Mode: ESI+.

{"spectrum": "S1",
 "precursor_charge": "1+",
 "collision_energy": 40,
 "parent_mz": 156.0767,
 "msms": [[59.0607, 53, "C2H7N2+"], [66.9892, 22], [110.0714, 100, "C5H8N3+"], [114.0662, 51, "C4H8N3O+"]]}
-> C6H10N3O2+; most likely C6H9N3O2 as [M+H]+. No structure assigned. Confidence 0.92. RT = 0.9 min.
Ranked candidates for C6H9N3O2 [M+H]+: histidine, NC(Cc1c[nH]cn1)C(=O)O 0.36; something else 0.64

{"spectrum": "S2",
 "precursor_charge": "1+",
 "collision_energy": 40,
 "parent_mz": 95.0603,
 "msms": [[54.0342, 100, "C3H4N+"], [54.0600, 5], [58.9738, 4], [95.0604, 11, "precursor"]]}
-> Composition C5H7N2+; not identified further. Confidence 0.99. RT = 0.9 min

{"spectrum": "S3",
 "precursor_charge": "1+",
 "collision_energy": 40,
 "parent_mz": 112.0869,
 "msms": [[55.0544, 20, "C4H7+"], [55.9533, 14], [57.0449, 18, "C2H5N2+"], [57.0608, 14], [70.0651, 66, "C4H8N+"], [83.0856, 30], [95.0242, 19], [95.0604, 41, "C5H7N2+"], [112.0871, 100, "precursor"]]}
-> C5H10N3+; most likely C5H9N3 as [M+H]+. No structure assigned. Confidence 0.91. RT = 1.8 min.
Ranked candidates for C5H9N3 [M+H]+: 2,5-dihydropyrrole-1-carboximidamide, N=C(N)N1CC=CC1 0.23; 5-imino-3,4-dihydro-2H-pyridin-6-amine, N=C1CCCN=C1N 0.13; 6-methyl-4,5-dihydropyrimidin-2-amine, CC1=NC(N)=NCC1 0.07; something else 0.57

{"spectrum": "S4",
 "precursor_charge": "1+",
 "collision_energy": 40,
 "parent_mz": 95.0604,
 "msms": [[54.0342, 100, "C3H4N+"], [73.0905, 5], [82.8689, 6], [95.0604, 9, "precursor"]]}
-> Composition C5H7N2+; not identified further. Confidence 0.99. RT = 2.5 min

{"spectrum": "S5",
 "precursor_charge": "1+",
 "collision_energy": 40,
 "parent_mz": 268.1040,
 "msms": [[57.0337, 1], [73.0284, 1], [136.0617, 100, "C5H6N5+"]]}
-> Composition C10H14N5O4+; not identified further. Confidence 1.00. RT = 2.6 min.
Ranked candidates for C10H13N5O4 [M+H]+: 2-(6-aminopurin-9-yl)oxane-3,4,5-triol, Nc1ncnc2c1ncn2C1OCC(O)C(O)C1O 0.11; Adenosine, Nc1ncnc2c1ncn2C1OC(CO)C(O)C1O 0.06; 2-(hydroxymethyl)-5-(2-imino-1H-purin-9-yl)oxolane-3,4-diol, N=c1nc2c(c[nH]1)ncn2C1OC(CO)C(O)C1O 0.05; something else 0.78

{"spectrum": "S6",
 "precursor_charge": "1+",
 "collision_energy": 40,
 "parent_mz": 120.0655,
 "msms": [[56.0498, 48, "C3H6N+"], [57.0337, 2], [72.0805, 1], [74.0600, 100, "C3H8NO+"], [84.0442, 5, "C4H6NO+"], [93.0699, 2], [102.0549, 27, "C4H8NO2+"], [103.0544, 7], [120.0655, 7, "precursor"]]}
-> C4H10NO3+; most likely C4H9NO3 as [M+H]+. No structure assigned. Class: Carboxylic acids and derivatives. Confidence 1.00. RT = 2.7 min.
Ranked candidates for C4H9NO3 [M+H]+: threonine, CC(O)C(N)C(=O)O 0.16; something else 0.84

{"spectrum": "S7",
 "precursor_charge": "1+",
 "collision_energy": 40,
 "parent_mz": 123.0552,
 "msms": [[79.0178, 1, "C5H3O+"], [80.0494, 11, "C5H6N+"], [96.0443, 3, "C5H6NO+"], [115.9504, 1], [123.0552, 100, "precursor"]]}
-> C6H7N2O+; most likely C6H6N2O as [M+H]+. No structure assigned. Confidence 0.95. RT = 2.7 min.
Ranked candidates for C6H6N2O [M+H]+: Nicotinamide, NC(=O)c1cccnc1 0.48; Isonicotinamide, NC(=O)c1ccncc1 0.35; something else 0.17

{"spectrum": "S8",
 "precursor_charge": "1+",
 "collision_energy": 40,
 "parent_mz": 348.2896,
 "msms": [[55.0544, 7, "C4H7+"], [57.0700, 8, "C4H9+"], [62.0602, 100, "C2H8NO+"], [67.0543, 30, "C5H7+"], [69.0700, 13, "C5H9+"], [79.0543, 18, "C6H7+"], [81.0698, 27, "C6H9+"], [83.0853, 4, "C6H11+"], [91.0541, 19, "C7H7+"], [93.0698, 31, "C7H9+"], [95.0856, 24, "C7H11+"], [105.0698, 23, "C8H9+"], [107.0856, 16, "C8H11+"], [109.1010, 9, "C8H13+"], [113.0591, 4, "C6H9O2+"], [117.0698, 4], [119.0855, 21, "C9H11+"], [121.1010, 16, "C9H13+"], [129.0696, 4, "C10H9+"], [131.0854, 9, "C10H11+"], [133.1011, 15, "C10H13+"], [135.1168, 6, "C10H15+"], [143.0852, 4], [145.1011, 7, "C11H13+"], [147.1166, 10, "C11H15+"], [157.1017, 6, "C12H13+"], [171.1174, 4, "C13H15+"], [203.1789, 5, "C15H23+"]]}
-> Composition C22H38NO2+; not identified further. Confidence 1.00. RT = 3.0 min

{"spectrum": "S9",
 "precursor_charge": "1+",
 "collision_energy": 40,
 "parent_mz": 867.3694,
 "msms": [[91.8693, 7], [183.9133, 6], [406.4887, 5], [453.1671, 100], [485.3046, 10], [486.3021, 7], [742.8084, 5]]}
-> Unknown. RT = 3.1 min

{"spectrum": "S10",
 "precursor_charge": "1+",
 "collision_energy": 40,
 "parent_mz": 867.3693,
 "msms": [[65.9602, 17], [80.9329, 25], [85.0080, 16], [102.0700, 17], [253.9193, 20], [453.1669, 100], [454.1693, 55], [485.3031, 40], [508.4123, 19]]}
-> Unassigned. RT = 3.1 min

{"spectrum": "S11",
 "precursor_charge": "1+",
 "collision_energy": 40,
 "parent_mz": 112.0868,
 "msms": [[55.0543, 11, "C4H7+"], [57.0448, 17, "C2H5N2+"], [70.0652, 65, "C4H8N+"], [83.0853, 20], [95.0240, 23], [95.0602, 42, "C5H7N2+"], [112.0870, 100, "precursor"]]}
-> C5H10N3+; most likely C5H9N3 as [M+H]+. No structure assigned. Confidence 0.92. RT = 3.3 min.
Ranked candidates for C5H9N3 [M+H]+: 2,5-dihydropyrrole-1-carboximidamide, N=C(N)N1CC=CC1 0.23; 5-imino-3,4-dihydro-2H-pyridin-6-amine, N=C1CCCN=C1N 0.13; 6-methyl-4,5-dihydropyrimidin-2-amine, CC1=NC(N)=NCC1 0.07; something else 0.57

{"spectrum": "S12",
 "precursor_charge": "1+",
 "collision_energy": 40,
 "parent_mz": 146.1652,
 "msms": [[56.0496, 1], [58.0651, 1], [69.0698, 3], [72.0808, 17, "C4H10N+"], [84.0806, 3], [86.0964, 100, "C5H12N+"], [100.0214, 2], [100.0757, 2], [102.0548, 2], [110.0602, 1], [112.1122, 5], [118.0652, 2], [123.9640, 2], [128.0704, 3], [129.1388, 2], [146.1646, 1, "precursor"]]}
-> C7H20N3+; most likely C7H19N3 as [M+H]+. No structure assigned. Class: Organonitrogen compounds. Confidence 0.99. RT = 3.4 min

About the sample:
Species named by the depositors: Homo sapiens
MS platform: Thermo Q Exactive Plus Orbitrap
Preparation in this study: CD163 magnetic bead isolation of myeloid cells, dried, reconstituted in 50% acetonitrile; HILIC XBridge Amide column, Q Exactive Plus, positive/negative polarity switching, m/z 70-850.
Run details: material: Brain; chromatography: HILIC; Water''s Xbridge amide (100 x 3mm, 3.5 um)
Project: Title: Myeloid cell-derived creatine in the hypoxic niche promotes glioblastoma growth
